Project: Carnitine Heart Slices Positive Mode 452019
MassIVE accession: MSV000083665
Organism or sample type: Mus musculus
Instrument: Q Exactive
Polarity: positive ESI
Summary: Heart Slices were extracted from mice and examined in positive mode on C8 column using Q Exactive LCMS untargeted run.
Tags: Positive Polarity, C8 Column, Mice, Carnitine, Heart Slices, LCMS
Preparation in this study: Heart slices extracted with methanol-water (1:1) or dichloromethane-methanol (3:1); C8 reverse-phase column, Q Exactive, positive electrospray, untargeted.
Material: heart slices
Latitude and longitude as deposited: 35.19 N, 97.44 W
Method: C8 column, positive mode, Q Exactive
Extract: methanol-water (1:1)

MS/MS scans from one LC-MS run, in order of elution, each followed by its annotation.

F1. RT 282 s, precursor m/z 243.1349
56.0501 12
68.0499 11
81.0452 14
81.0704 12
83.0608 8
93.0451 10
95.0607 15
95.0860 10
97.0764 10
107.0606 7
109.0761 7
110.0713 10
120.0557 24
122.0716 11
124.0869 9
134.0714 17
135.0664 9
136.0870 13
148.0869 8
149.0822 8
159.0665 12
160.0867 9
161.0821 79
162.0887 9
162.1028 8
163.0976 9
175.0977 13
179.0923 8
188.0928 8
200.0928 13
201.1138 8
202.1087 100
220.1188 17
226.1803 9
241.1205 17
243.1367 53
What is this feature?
Composition C12H15N6+; not identified further. This ion alone may not settle the call.

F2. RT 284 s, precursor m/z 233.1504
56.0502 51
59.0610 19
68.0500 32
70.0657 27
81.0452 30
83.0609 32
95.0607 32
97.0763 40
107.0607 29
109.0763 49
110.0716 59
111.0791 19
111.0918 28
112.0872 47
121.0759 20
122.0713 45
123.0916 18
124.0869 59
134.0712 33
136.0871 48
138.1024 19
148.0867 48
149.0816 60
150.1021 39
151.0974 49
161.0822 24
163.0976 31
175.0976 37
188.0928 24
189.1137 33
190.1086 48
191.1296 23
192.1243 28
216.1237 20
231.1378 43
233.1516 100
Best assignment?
Composition C11H17N6+; not identified further. This ion alone may not settle the call.

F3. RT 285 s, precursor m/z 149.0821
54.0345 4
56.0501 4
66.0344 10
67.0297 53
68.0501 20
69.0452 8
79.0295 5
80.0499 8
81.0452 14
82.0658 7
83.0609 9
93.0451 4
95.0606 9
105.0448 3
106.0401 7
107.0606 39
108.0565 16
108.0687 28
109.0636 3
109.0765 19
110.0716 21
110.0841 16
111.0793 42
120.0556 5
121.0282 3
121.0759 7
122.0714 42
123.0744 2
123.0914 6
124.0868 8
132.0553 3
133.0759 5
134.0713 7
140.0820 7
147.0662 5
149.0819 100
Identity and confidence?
Composition C7H9N4+; not identified further.

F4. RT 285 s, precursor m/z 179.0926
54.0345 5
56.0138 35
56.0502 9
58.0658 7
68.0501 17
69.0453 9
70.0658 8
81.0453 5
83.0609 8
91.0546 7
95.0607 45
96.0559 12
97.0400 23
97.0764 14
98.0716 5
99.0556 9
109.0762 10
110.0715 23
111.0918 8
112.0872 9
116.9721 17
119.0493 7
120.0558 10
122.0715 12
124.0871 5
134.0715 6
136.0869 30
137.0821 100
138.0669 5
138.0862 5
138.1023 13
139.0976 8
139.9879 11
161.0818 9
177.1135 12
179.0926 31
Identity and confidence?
Composition C8H11N4O+; not identified further.

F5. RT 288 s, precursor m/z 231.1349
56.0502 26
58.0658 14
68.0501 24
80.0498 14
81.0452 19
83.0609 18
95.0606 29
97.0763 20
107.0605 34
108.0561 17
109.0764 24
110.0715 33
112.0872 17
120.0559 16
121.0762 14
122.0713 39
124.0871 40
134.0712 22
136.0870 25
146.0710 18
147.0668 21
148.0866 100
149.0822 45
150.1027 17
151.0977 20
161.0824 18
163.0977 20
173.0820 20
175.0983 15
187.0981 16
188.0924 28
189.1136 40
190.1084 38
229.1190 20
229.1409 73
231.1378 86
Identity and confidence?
Composition C11H15N6+; not identified further. This ion alone may not settle the call.
